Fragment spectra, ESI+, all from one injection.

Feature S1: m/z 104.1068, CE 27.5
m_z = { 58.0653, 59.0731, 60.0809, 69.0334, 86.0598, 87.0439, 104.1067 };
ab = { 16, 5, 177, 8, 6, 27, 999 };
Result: Choline, C[N+](C)(C)CCO; C5H14NO, [M]+. No standard was run. Likely class: Organonitrogen compounds.
Annotated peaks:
  m/z 104.1067 C5H14NO+ (precursor)
  m/z 60.0809 C3H10N+ protonated trimethylamine
  m/z 58.0653 C3H8N+ dimethyliminium
Structure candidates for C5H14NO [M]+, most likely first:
  Choline, C[N+](C)(C)CCO (0.92)
  not listed (0.08)

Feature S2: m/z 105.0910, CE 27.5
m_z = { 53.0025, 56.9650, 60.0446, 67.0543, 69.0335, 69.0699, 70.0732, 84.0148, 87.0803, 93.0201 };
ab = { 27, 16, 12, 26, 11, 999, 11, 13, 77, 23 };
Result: Likely formula C5H12O2 ([M+H]+, ion C5H13O2+). Likely class: Organooxygen compounds.
Annotated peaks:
  m/z 87.0803 C5H11O+
  m/z 69.0699 C5H9+
Structure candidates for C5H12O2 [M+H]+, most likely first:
  neopentyl glycol, CC(C)(CO)CO (0.30)
  1,5-Pentanediol, OCCCCCO (0.20)
  3-methylbutane-1,2-diol, CC(C)C(O)CO (0.08)
  not listed (0.42)

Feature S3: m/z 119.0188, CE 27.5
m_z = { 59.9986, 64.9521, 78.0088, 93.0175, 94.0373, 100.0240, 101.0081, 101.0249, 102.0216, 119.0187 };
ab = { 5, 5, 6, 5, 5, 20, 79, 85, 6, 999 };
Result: No confident match or formula.

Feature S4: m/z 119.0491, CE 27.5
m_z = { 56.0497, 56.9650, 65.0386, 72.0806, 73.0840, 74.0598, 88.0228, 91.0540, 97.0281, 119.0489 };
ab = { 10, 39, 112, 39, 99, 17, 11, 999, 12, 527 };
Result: Ion formula C8H7O+; adduct and structure open.
Annotated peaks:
  m/z 119.0489 C8H7O+ (precursor)
  m/z 91.0540 C7H7+
  m/z 65.0386 C5H5+
Structure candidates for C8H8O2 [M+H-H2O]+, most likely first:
  Phenylacetic acid, O=C(O)Cc1ccccc1 (0.30)
  not listed (0.70)

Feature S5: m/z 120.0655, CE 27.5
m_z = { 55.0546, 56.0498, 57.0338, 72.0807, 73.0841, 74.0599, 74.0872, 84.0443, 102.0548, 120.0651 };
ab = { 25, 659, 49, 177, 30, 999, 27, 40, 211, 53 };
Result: Likely formula C4H9NO3 ([M+H]+, ion C4H10NO3+). Likely class: Carboxylic acids and derivatives.
Annotated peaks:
  m/z 120.0651 C4H10NO3+ (precursor)
  m/z 102.0548 C4H8NO2+
  m/z 84.0443 C4H6NO+
  m/z 74.0599 C3H8NO+
  m/z 57.0338 C3H5O+
  m/z 56.0498 C3H6N+
Structure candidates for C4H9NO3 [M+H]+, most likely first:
  threonine, CC(O)C(N)C(=O)O (0.16)
  not listed (0.84)

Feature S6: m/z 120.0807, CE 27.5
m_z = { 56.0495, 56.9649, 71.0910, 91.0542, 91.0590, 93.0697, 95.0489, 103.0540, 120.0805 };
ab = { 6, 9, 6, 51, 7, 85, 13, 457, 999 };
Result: Ion formula C8H10N+; adduct and structure open.
Annotated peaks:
  m/z 120.0805 C8H10N+ (precursor)
  m/z 103.0540 C8H7+
  m/z 93.0697 C7H9+
  m/z 91.0542 C7H7+

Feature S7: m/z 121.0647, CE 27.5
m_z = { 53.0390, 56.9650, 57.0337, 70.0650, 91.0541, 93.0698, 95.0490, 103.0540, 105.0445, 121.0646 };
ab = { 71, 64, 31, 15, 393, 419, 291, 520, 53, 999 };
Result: Ion formula C8H9O+; adduct and structure open.
Annotated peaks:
  m/z 121.0646 C8H9O+ (precursor)
  m/z 103.0540 C8H7+
  m/z 95.0490 C6H7O+
  m/z 93.0698 C7H9+
  m/z 91.0541 C7H7+
  m/z 57.0337 C3H5O+
  m/z 53.0390 C4H5+

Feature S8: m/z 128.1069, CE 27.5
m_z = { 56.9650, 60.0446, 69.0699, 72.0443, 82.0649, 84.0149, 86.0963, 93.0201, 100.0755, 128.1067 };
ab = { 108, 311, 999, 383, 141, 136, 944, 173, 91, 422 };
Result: Ion formula C7H14NO+; adduct and structure open.
Annotated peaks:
  m/z 128.1067 C7H14NO+ (precursor)
  m/z 100.0755 C5H10NO+
  m/z 86.0963 C5H12N+
  m/z 82.0649 C5H8N+
  m/z 72.0443 C3H6NO+
  m/z 69.0699 C5H9+
  m/z 60.0446 C2H6NO+

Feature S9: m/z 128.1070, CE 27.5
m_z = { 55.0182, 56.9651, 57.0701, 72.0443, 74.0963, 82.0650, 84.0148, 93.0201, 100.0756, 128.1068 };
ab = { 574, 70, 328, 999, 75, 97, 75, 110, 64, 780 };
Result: Likely formula C7H13NO ([M+H]+, ion C7H14NO+).
Annotated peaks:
  m/z 128.1068 C7H14NO+ (precursor)
  m/z 100.0756 C5H10NO+
  m/z 82.0650 C5H8N+
  m/z 74.0963 C4H12N+
  m/z 72.0443 C3H6NO+
  m/z 57.0701 C4H9+
  m/z 55.0182 C3H3O+

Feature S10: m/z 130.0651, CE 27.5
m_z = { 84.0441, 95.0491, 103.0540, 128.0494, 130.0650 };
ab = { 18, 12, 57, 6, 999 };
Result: Ion formula C9H8N+; adduct and structure open.
Annotated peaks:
  m/z 130.0650 C9H8N+ (precursor)
  m/z 103.0540 C8H7+

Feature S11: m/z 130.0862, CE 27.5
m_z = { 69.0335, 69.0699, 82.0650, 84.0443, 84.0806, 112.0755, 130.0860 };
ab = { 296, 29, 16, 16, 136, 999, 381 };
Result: Likely formula C6H11NO2 ([M+H]+, ion C6H12NO2+). Likely class: Pyrrolidines.
Annotated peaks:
  m/z 130.0860 C6H12NO2+ (precursor)
  m/z 112.0755 C6H10NO+
  m/z 84.0806 C5H10N+
  m/z 69.0335 C4H5O+
Structure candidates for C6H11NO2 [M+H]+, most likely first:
  1-(2-Hydroxyethyl)pyrrolidin-2-one, O=C1CCCN1CCO (0.50)
  not listed (0.50)

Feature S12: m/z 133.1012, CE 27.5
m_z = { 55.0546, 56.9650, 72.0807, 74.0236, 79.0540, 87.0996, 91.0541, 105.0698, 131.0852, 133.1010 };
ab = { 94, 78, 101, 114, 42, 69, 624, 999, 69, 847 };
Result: Ion formula C10H13+; adduct and structure open.
Annotated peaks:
  m/z 133.1010 C10H13+ (precursor)
  m/z 105.0698 C8H9+
  m/z 91.0541 C7H7+
  m/z 79.0540 C6H7+
  m/z 55.0546 C4H7+

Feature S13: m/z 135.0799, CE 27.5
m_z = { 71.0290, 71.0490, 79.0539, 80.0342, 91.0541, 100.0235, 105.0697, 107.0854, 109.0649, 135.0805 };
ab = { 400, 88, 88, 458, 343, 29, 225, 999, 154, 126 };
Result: Likely formula C9H10O ([M+H]+, ion C9H11O+). Likely class: Benzene and substituted derivatives.
Annotated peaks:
  m/z 135.0805 C9H11O+ (precursor)
  m/z 109.0649 C7H9O+
  m/z 107.0854 C8H11+
  m/z 105.0697 C8H9+
  m/z 91.0541 C7H7+
  m/z 79.0539 C6H7+
  m/z 71.0490 C4H7O+
Structure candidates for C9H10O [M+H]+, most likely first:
  2,4-Dimethylbenzaldehyde, Cc1ccc(C=O)c(C)c1 (0.22)
  3,4-Dimethylbenzaldehyde, Cc1ccc(C=O)cc1C (0.09)
  3,5-Dimethylbenzaldehyde, Cc1cc(C)cc(C=O)c1 (0.05)
  2,3-Dimethylbenzaldehyde, Cc1cccc(C=O)c1C (0.04)
  not listed (0.60)

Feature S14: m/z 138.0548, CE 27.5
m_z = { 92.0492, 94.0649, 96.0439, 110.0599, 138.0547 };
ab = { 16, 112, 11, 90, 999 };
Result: Ion formula C7H8NO2+; adduct and structure open. Likely class: Pyridines and derivatives.
Annotated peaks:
  m/z 138.0547 C7H8NO2+ (precursor)
  m/z 110.0599 C6H8NO+
  m/z 96.0439 C5H6NO+
  m/z 94.0649 C6H8N+
  m/z 92.0492 C6H6N+

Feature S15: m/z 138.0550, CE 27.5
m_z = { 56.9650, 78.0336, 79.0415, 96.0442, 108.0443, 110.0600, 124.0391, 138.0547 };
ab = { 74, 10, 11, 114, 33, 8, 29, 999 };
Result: Ion formula C7H8NO2+; adduct and structure open. Likely class: Pyridines and derivatives.
Annotated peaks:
  m/z 138.0547 C7H8NO2+ (precursor)
  m/z 124.0391 C6H6NO2+
  m/z 110.0600 C6H8NO+
  m/z 108.0443 C6H6NO+
  m/z 96.0442 C5H6NO+
  m/z 78.0336 C5H4N+

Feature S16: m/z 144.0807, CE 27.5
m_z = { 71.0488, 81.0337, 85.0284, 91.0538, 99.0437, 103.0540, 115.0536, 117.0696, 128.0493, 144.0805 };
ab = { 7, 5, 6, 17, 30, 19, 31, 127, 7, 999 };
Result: Ion formula C10H10N+; adduct and structure open.
Annotated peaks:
  m/z 144.0805 C10H10N+ (precursor)
  m/z 128.0493 C9H6N+
  m/z 117.0696 C9H9+
  m/z 115.0536 C9H7+
  m/z 103.0540 C8H7+
  m/z 91.0538 C7H7+

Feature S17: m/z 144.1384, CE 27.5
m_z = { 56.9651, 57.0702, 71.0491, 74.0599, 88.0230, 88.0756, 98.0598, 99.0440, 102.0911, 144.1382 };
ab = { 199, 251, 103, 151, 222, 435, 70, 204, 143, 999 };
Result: Likely formula C8H17NO ([M+H]+, ion C8H18NO+).
Annotated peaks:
  m/z 144.1382 C8H18NO+ (precursor)
  m/z 102.0911 C5H12NO+
  m/z 88.0756 C4H10NO+
  m/z 74.0599 C3H8NO+
  m/z 71.0491 C4H7O+
  m/z 57.0702 C4H9+
Structure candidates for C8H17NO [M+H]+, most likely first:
  Octanamide, CCCCCCCC(N)=O (0.32)
  Valnoctamide, CCC(C)C(CC)C(N)=O (0.03)
  not listed (0.65)

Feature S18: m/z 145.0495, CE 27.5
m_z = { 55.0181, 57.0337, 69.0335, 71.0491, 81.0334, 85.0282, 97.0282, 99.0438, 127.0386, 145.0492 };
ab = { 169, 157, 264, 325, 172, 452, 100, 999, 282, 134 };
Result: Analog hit: Monomethyl glutaric acid | COC(=O)CCCC(=O)O | [M+H-H2O]+ | delta +15.9949 | +O. That gives C6H9O4+. Most simply an extra oxygen (hydroxylated or oxidized form), position undetermined.
Annotated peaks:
  m/z 145.0492 C6H9O4+ (precursor)
  m/z 127.0386 C6H7O3+
  m/z 99.0438 C5H7O2+
  m/z 97.0282 C5H5O2+
  m/z 85.0282 C4H5O2+
  m/z 81.0334 C5H5O+
  m/z 71.0491 C4H7O+
  m/z 69.0335 C4H5O+
  m/z 57.0337 C3H5O+
  m/z 55.0181 C3H3O+

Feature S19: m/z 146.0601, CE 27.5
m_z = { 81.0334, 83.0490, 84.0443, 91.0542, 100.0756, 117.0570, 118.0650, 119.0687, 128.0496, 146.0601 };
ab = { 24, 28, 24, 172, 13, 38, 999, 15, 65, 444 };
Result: Ion formula C9H8NO+; adduct and structure open.
Annotated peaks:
  m/z 146.0601 C9H8NO+ (precursor)
  m/z 128.0496 C9H6N+
  m/z 118.0650 C8H8N+
  m/z 91.0542 C7H7+

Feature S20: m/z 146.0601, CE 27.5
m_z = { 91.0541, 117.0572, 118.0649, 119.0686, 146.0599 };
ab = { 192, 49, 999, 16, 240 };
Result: Ion formula C9H8NO+; adduct and structure open.
Annotated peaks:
  m/z 146.0599 C9H8NO+ (precursor)
  m/z 118.0649 C8H8N+
  m/z 91.0541 C7H7+

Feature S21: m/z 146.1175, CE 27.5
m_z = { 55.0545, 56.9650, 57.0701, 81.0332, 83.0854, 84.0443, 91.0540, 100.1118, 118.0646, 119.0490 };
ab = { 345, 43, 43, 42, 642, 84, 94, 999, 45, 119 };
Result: Ion formula C7H16NO2+; adduct and structure open. Likely class: Carboxylic acids and derivatives.
Annotated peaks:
  m/z 100.1118 C6H14N+
  m/z 84.0443 C4H6NO+
  m/z 83.0854 C6H11+
  m/z 57.0701 C4H9+
  m/z 55.0545 C4H7+

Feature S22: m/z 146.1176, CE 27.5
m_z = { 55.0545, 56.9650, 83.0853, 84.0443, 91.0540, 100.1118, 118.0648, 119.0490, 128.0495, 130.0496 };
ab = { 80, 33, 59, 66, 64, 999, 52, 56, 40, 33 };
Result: Ion formula C7H16NO2+; adduct and structure open. Likely class: Carboxylic acids and derivatives.
Annotated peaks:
  m/z 100.1118 C6H14N+
  m/z 84.0443 C4H6NO+
  m/z 83.0853 C6H11+
  m/z 55.0545 C4H7+

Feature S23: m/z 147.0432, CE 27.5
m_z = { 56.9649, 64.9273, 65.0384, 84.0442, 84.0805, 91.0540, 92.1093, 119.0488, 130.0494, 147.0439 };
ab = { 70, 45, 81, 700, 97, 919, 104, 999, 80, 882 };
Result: Ion formula C9H7O2+; adduct and structure open.
Annotated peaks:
  m/z 147.0439 C9H7O2+ (precursor)
  m/z 119.0488 C8H7O+
  m/z 91.0540 C7H7+
  m/z 65.0384 C5H5+

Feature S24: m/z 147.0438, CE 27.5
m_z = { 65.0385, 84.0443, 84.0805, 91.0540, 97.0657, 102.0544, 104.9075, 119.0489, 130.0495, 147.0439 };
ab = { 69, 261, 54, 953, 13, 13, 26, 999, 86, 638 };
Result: Ion formula C9H7O2+; adduct and structure open.
Annotated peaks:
  m/z 147.0439 C9H7O2+ (precursor)
  m/z 119.0489 C8H7O+
  m/z 91.0540 C7H7+
  m/z 65.0385 C5H5+

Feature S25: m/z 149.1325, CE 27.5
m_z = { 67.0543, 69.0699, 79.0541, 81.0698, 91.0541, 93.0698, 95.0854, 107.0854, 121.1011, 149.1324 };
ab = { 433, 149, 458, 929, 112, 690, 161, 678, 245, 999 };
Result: Ion formula C11H17+; adduct and structure open.
Annotated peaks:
  m/z 149.1324 C11H17+ (precursor)
  m/z 121.1011 C9H13+
  m/z 107.0854 C8H11+
  m/z 95.0854 C7H11+
  m/z 93.0698 C7H9+
  m/z 91.0541 C7H7+
  m/z 81.0698 C6H9+
  m/z 79.0541 C6H7+
  m/z 69.0699 C5H9+
  m/z 67.0543 C5H7+

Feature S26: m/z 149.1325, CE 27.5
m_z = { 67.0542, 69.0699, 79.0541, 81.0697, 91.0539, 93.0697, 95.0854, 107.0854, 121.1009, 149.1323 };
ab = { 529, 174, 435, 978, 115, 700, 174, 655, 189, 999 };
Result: Ion formula C11H17+; adduct and structure open.
Annotated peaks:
  m/z 149.1323 C11H17+ (precursor)
  m/z 121.1009 C9H13+
  m/z 107.0854 C8H11+
  m/z 95.0854 C7H11+
  m/z 93.0697 C7H9+
  m/z 91.0539 C7H7+
  m/z 81.0697 C6H9+
  m/z 79.0541 C6H7+
  m/z 69.0699 C5H9+
  m/z 67.0542 C5H7+

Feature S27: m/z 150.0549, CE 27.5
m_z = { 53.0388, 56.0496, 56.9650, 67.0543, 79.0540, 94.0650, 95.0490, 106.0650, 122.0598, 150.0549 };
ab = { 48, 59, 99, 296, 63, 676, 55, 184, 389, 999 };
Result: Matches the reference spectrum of Pyridoxal. Formula C8H9NO3, ion [M+H-H2O]+, structure Cc1ncc(CO)c(C=O)c1O. Compound class: Organoheterocyclic compounds / Pyridines and derivatives.
Annotated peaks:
  m/z 150.0549 C8H8NO2+ (precursor)
  m/z 122.0598 C7H8NO+
  m/z 106.0650 C7H8N+
  m/z 95.0490 C6H7O+
  m/z 94.0650 C6H8N+
  m/z 79.0540 C6H7+
  m/z 67.0543 C5H7+
  m/z 53.0388 C4H5+

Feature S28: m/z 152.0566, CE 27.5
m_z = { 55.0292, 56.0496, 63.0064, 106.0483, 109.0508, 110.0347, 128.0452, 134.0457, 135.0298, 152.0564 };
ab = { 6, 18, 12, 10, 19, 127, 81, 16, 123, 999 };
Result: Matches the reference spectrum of guanine. Formula C5H5N5O, ion [M+H]+, structure Nc1nc(=O)c2[nH]cnc2[nH]1. A positional isomer or stereoisomer could give the same spectrum. (Organoheterocyclic compounds / Imidazopyrimidines).
Annotated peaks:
  m/z 152.0564 C5H6N5O+ (precursor)
  m/z 135.0298 C5H3N4O+
  m/z 134.0457 C5H4N5+
  m/z 110.0347 C4H4N3O+
  m/z 109.0508 C4H5N4+

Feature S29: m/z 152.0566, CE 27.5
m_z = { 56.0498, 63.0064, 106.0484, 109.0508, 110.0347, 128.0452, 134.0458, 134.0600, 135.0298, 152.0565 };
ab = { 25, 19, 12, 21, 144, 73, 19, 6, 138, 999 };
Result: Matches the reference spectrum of guanine. Formula C5H5N5O, ion [M+H]+, structure c1(=O)nc(N)[nH]c2nc[nH]c12. Class: Organoheterocyclic compounds / Imidazopyrimidines.
Annotated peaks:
  m/z 152.0565 C5H6N5O+ (precursor)
  m/z 135.0298 C5H3N4O+
  m/z 134.0458 C5H4N5+
  m/z 110.0347 C4H4N3O+
  m/z 109.0508 C4H5N4+

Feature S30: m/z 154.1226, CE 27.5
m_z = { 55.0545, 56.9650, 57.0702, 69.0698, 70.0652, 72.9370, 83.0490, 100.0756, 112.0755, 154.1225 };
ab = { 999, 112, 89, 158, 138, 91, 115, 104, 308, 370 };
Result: Ion formula C9H16NO+; adduct and structure open.
Annotated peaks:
  m/z 154.1225 C9H16NO+ (precursor)
  m/z 112.0755 C6H10NO+
  m/z 100.0756 C5H10NO+
  m/z 83.0490 C5H7O+
  m/z 70.0652 C4H8N+
  m/z 69.0698 C5H9+
  m/z 57.0702 C4H9+
  m/z 55.0545 C4H7+
Structure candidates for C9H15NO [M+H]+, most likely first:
  N-but-3-enylpent-4-enamide, C=CCCNC(=O)CCC=C (0.27)
  not listed (0.73)

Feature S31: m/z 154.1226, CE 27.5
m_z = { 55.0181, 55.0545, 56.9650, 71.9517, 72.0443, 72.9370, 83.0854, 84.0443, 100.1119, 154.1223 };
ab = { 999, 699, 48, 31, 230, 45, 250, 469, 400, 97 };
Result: Ion formula C9H16NO+; adduct and structure open.
Annotated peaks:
  m/z 154.1223 C9H16NO+ (precursor)
  m/z 100.1119 C6H14N+
  m/z 84.0443 C4H6NO+
  m/z 83.0854 C6H11+
  m/z 72.0443 C3H6NO+
  m/z 55.0545 C4H7+
  m/z 55.0181 C3H3O+

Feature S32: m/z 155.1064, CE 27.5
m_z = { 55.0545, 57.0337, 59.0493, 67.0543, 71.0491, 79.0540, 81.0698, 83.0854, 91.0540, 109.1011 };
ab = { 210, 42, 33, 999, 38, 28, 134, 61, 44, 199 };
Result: Likely formula C9H14O2 ([M+H]+, ion C9H15O2+).
Annotated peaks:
  m/z 109.1011 C8H13+
  m/z 91.0540 C7H7+
  m/z 83.0854 C6H11+
  m/z 81.0698 C6H9+
  m/z 67.0543 C5H7+
  m/z 57.0337 C3H5O+
  m/z 55.0545 C4H7+

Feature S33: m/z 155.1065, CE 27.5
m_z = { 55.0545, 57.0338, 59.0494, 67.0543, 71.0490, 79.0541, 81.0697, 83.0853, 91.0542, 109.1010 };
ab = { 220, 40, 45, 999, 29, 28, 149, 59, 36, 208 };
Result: Likely formula C9H14O2 ([M+H]+, ion C9H15O2+).
Annotated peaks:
  m/z 109.1010 C8H13+
  m/z 83.0853 C6H11+
  m/z 81.0697 C6H9+
  m/z 67.0543 C5H7+
  m/z 59.0494 C3H7O+
  m/z 57.0338 C3H5O+
  m/z 55.0545 C4H7+

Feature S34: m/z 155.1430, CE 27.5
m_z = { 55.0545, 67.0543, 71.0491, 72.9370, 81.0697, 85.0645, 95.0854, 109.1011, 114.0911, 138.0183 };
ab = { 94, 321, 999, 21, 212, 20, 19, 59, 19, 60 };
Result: Likely formula C10H18O ([M+H]+, ion C10H19O+).
Annotated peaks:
  m/z 109.1011 C8H13+
  m/z 81.0697 C6H9+
  m/z 71.0491 C4H7O+
  m/z 67.0543 C5H7+
  m/z 55.0545 C4H7+
Structure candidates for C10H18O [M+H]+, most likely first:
  Linalool, C=CC(C)(O)CCC=C(C)C (0.32)
  not listed (0.68)

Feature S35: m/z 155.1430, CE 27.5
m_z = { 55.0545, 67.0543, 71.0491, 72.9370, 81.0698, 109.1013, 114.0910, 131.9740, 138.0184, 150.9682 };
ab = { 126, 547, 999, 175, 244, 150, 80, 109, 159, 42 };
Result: Likely formula C10H18O ([M+H]+, ion C10H19O+).
Annotated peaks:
  m/z 109.1013 C8H13+
  m/z 81.0698 C6H9+
  m/z 71.0491 C4H7O+
  m/z 67.0543 C5H7+
  m/z 55.0545 C4H7+
Structure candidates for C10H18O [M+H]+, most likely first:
  Linalool, C=CC(C)(O)CCC=C(C)C (0.32)
  not listed (0.68)

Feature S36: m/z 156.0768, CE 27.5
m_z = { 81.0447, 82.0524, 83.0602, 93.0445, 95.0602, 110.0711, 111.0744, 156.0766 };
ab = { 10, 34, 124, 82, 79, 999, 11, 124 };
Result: Putatively histidine (C6H9N3O2, [M+H]+): NC(Cc1cnc[nH]1)C(=O)O. Class: Organic acids and derivatives / Carboxylic acids and derivatives.
Annotated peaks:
  m/z 156.0766 C6H10N3O2+ (precursor)
  m/z 110.0711 C5H8N3+ histidine immonium
  m/z 95.0602 C5H7N2+
  m/z 93.0445 C5H5N2+
  m/z 83.0602 C4H7N2+ (*Cc1cnc[nH]1)
  m/z 81.0447 C4H5N2+ (*Cc1cnc[nH]1)

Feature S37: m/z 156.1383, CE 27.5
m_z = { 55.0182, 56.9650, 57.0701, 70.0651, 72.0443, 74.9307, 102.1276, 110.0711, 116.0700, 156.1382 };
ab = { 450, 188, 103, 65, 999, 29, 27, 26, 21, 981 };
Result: Likely formula C9H17NO ([M+H]+, ion C9H18NO+).
Annotated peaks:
  m/z 156.1382 C9H18NO+ (precursor)
  m/z 72.0443 C3H6NO+
  m/z 70.0651 C4H8N+
  m/z 57.0701 C4H9+
  m/z 55.0182 C3H3O+
Structure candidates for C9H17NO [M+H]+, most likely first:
  N-hexylprop-2-enamide, C=CC(=O)NCCCCCC (0.21)
  not listed (0.79)

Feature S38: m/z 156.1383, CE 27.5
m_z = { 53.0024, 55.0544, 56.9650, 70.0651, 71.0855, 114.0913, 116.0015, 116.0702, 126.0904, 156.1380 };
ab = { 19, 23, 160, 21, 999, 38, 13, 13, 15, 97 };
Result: Ion formula C9H18NO+; adduct and structure open.
Annotated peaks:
  m/z 156.1380 C9H18NO+ (precursor)
  m/z 71.0855 C5H11+

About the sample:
Organism listed for the study: Zea mays
Mass spectrometer: Q Exactive
Study: Reference metabolome of Zea mays, several tissues, redundant spectra removed
